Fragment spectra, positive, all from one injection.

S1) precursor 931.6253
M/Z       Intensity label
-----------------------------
159.1198  10
209.1317  7         C16H17+
225.1602  8         C12H21N2O2+
255.8191  7
286.9846  6
351.2862  7         C17H39N2O5+
368.1828  7
412.2825  66        C26H38NO3+
413.2818  11
430.2959  100       C26H40NO4+
431.2946  30        C30H39O2+
431.3580  7
432.2971  9
448.3036  64        C26H42NO5+
448.6864  7
449.3084  18
449.3940  8         C24H53N2O5+
462.1929  7
465.8410  8
466.2573  6         C28H36NO5+
466.3179  56        C26H44NO6+
467.3156  40        C30H43O4+
468.3294  9         C26H46NO6+
565.2017  8         C26H33N2O12+
626.3140  7         C31H48NO12+
758.7471  8
789.9089  7
809.3571  7
-> The ion is C52H87N2O12+. Likely class: Steroids and steroid derivatives. Confidence 1.00. Retention 4.7 min.

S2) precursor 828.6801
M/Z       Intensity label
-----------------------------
61.9760   6
104.1084  6
139.0593  6
183.8801  6
184.0735  100       C5H15NO4P+
185.0705  17
193.1063  5
204.1144  5
220.1240  6
261.1015  6
264.2651  5
272.0478  6
284.8872  5
290.0740  6
292.2584  5
334.2993  5
374.2722  6
512.1924  6
565.4899  6
566.5616  7
572.3885  5
584.3250  6
619.4182  5
636.3679  5
646.6384  6
771.5196  5
804.7039  5
828.6835  10        precursor
-> Lipid: PC O-40:2 (C48H94NO7P, [M+H]+). Retention 7.3 min.

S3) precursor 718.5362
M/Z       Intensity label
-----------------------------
124.0191  8
133.0843  9
151.0775  8
162.0138  7
163.1467  8
184.0731  100       C5H15NO4P+
185.0758  8
203.1867  8
247.2319  8
250.1723  8
265.2500  19
284.1963  9         C12H31NO4P+
313.2682  14
314.2774  8
321.3005  8
325.6729  8
407.2957  8
454.2908  13        C21H45NO7P+
459.2827  7
553.2617  10
575.4991  19        C37H67O4+ (C2H10NO4P lost)
576.5251  25
577.5157  71        C37H69O4+ (C2H8NO4P lost)
578.5284  14        C33H73NO4P+ (C6H4O4 lost)
579.5186  8
581.2391  7
605.5356  8
659.2842  10
-> The ion is C39H77NO8P+. Likely class: Glycerophospholipids. Confidence 0.98. Retention 7.5 min.

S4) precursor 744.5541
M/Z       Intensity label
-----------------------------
80.8747   5
109.1075  6
110.0605  5         C6H8NO+
135.1237  4
141.0635  5
163.1543  5
164.9237  4
166.0626  4         C5H13NO3P+
175.2005  6
184.0729  100       C5H15NO4P+
185.0760  10
186.1864  5
205.0896  5
217.0674  5
305.7866  5
391.3129  5
405.2924  5
560.4620  4
601.5117  8
602.5403  7
603.5308  18        C39H71O4+ (C2H8NO4P lost)
604.5317  14        C38H70NO4+ (C3H9O4P lost)
605.5487  10        C39H73O4+ (C2H6NO4P lost)
606.5532  7
607.5624  6         C39H75O4+ (C2H4NO4P lost)
619.6108  4
741.5242  5
742.5651  5
-> The ion is C41H79NO8P+. Likely class: Glycerophospholipids. Confidence 0.97. Retention 7.5 min.

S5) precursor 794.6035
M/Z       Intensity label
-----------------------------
84.0972   9
184.0729  100       C5H15NO4P+
185.0739  19
191.1447  9
192.1326  9
206.1545  9         C13H20NO+
221.1750  19        C11H25O4+
222.1751  16
236.1574  11
245.2328  10
250.1741  40
251.1795  10
266.1653  18
362.2955  23
403.3184  9         C26H43O3+
405.3060  9
407.2681  10        C24H40O3P+
408.3031  10
409.2964  13
411.2250  10
470.9477  9
482.5489  9
606.5497  13
652.5460  10
656.5636  9         C42H74NO4+ (C4H11O3P lost)
734.3945  9
734.5866  10        C44H81NO5P+ (C2H4O2 lost)
792.5952  11
-> ether phosphatidylcholine; PC O-38:5; C46H84NO7P; [M+H]+. Retention 8.3 min.

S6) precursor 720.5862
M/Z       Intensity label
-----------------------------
101.0603  3
104.1062  7         C5H14NO+
124.0880  3
171.0471  3
173.0260  3
184.0724  100       C5H15NO4P+
185.0755  10
202.1254  3
230.7841  4
239.2396  3
274.8941  3
279.1620  3
280.2673  3
282.2776  3
288.1438  3
292.1663  3
313.2703  3
507.3460  3
576.0173  3
576.5286  3
577.5138  20
577.6046  3
578.5205  12
579.5217  9
579.6296  3
580.5349  3
611.5469  3
683.2319  12
-> ether phosphatidylcholine; PC O-32:0; C40H82NO7P; [M+H]+. Retention 8.5 min.

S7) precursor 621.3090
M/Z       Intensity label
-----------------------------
156.9111  15
159.0781  15
205.0414  11
215.1406  11
221.1694  9
223.0518  64        C11H12O3P+
241.0629  13        C11H14O4P+
243.0711  10
243.1734  16        C17H23O+
264.2663  13
271.2054  34        C19H27O+
271.2383  9
272.2049  13
279.1131  65
280.1195  19
286.3119  14
297.1237  14        C15H22O4P+
335.1734  45        C12H33O6P2+
397.0554  12
433.1504  15
453.1221  28        C21H27O7P2+ (C12H24 lost)
454.1270  18        C21H28O7P2+•
486.3553  12
509.1856  100       C25H35O7P2+ (C8H16 lost)
510.1882  29
565.2552  15
566.2571  24        C29H44O7P2+•
621.3129  9         precursor
-> C33H51O7P2+; most likely C33H50O7P2 as [M+H]+. No structure assigned. Confidence 0.91. Retention 8.6 min.

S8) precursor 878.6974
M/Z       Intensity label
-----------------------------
127.1488  4
164.0901  4
184.0265  5
184.0725  100       C5H15NO4P+
185.0763  6
258.2843  4
259.0946  5
259.1714  6
261.1368  4
261.1657  4
297.7551  4
337.1729  4
451.3773  13        C28H51O4+
486.3576  14
487.3545  12        C27H52O5P+
496.2888  4
573.5732  4
603.5333  5         C39H71O4+
621.3170  10
621.3516  4
621.4283  5         C36H62O6P+
643.3159  4
645.3954  4
695.3766  5
780.5543  4
782.5793  7
793.5779  4
805.4709  5
-> Lipid: PC O-44:5 (C52H96NO7P, [M+H]+). Retention 8.8 min.

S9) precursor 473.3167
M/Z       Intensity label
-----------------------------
111.0720  2
138.1044  4
153.0497  3
171.0638  3
182.1212  2
185.0786  2
229.0959  2
237.1568  3
249.0665  11        C13H14O3P+
250.0681  3
250.1084  2
291.7417  2
304.9978  2
305.1289  49        C17H22O3P+ (C12H24 lost)
305.1895  3
306.0575  2
306.1315  23
346.1927  3
361.1913  100       C21H30O3P+ (C8H16 lost)
361.9563  2
362.1927  39
362.2259  8
362.2675  3
363.1987  6
413.2722  3
417.2566  10        C25H38O3P+ (C4H8 lost)
418.2631  5
457.3290  2
-> C29H46O3P+; most likely C29H45O3P as [M+H]+. No structure assigned. Likely class: Benzene and substituted derivatives. Confidence 0.91. Retention 9.0 min.
Possible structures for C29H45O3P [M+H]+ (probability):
- CC(C)(C)c1ccc(OP(C)(=O)Oc2ccc(C(C)(C)C)cc2C(C)(C)C)c(C(C)(C)C)c1, p=0.25
- bis(2,4-ditert-butylphenyl) methyl phosphite, COP(Oc1ccc(C(C)(C)C)cc1C(C)(C)C)Oc1ccc(C(C)(C)C)cc1C(C)(C)C, p=0.14
- Cc1cc(C(C)(C)C)c(OP(O)Oc2ccc(C(C)(C)C)cc2C(C)(C)C)c(C(C)(C)C)c1, p=0.11
- other, p=0.50

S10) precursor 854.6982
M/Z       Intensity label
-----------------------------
144.1592  6
167.9759  6
183.9560  6
184.0716  100       C9H12O4+•
185.0755  13
190.1049  6
256.9600  6
292.3029  11
308.2673  7
317.1674  10
319.1902  6         C19H27O4+
321.2408  6         C20H33O3+
332.3222  6
335.0782  6
390.3512  5
394.1937  6
403.1714  7
425.1885  7
524.3132  6
580.5270  6         C36H70NO4+
658.6418  7
676.6556  12
676.6928  6         C45H90NO2+ (C5H7O5P lost)
677.6659  8
796.4998  6
851.7139  8
852.6633  6
854.7043  6         precursor
-> Lipid: PC O-42:3 (C50H96NO7P, [M+H]+). Retention 9.8 min.

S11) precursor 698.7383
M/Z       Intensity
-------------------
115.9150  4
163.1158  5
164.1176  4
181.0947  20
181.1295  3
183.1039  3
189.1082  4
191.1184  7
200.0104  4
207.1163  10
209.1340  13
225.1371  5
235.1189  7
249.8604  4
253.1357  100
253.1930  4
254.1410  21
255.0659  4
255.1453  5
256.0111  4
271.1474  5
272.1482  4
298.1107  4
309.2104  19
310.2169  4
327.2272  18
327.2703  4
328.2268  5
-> Not annotated. Retention 10.8 min.

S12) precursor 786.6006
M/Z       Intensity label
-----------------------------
104.1066  6         C5H14NO+
104.1249  7
121.1059  8
142.9589  6
184.0732  100       C5H15NO4P+
185.0776  16
204.0866  5         C8H14NO5+
207.9955  6
214.9151  5
236.9558  7
303.8164  13
339.2869  6         C21H39O3+
344.8676  7
345.8762  5
366.1307  6
419.4941  6
446.4671  7
510.8105  6
513.2573  7
592.8527  6
603.5435  10
605.5516  6         C39H73O4+ (C5H12NO4P lost)
612.1590  6
645.7811  6
678.7423  6
685.0021  5
782.6594  6
783.5579  6
-> Lipid: PC 36:2 (C44H84NO8P, [M+H]+). Retention 13.3 min.

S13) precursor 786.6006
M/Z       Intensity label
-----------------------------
68.9666   14
126.0553  10        C6H8NO2+
184.0724  100       C5H15NO4P+
184.2283  10
185.0760  10
186.0784  14
204.0844  9
235.2391  9
274.1210  9
353.1148  9
487.8958  17
492.8313  8
560.9341  9
578.2206  15
604.5250  10
604.6228  8
605.5665  8
605.6105  9
607.8530  8
608.7355  9
618.7864  9
650.7151  10
671.8871  8
687.3454  8
734.6163  9
783.6045  11
784.6053  8
786.5922  9         precursor
-> [M+H]+ of PC 36:2, C44H84NO8P (rule-based lipid annotation). Retention 13.4 min.

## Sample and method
MS platform: maXis
Run type: blank
Title: WinCF pH Experiments
Tags: cystic fibrosis
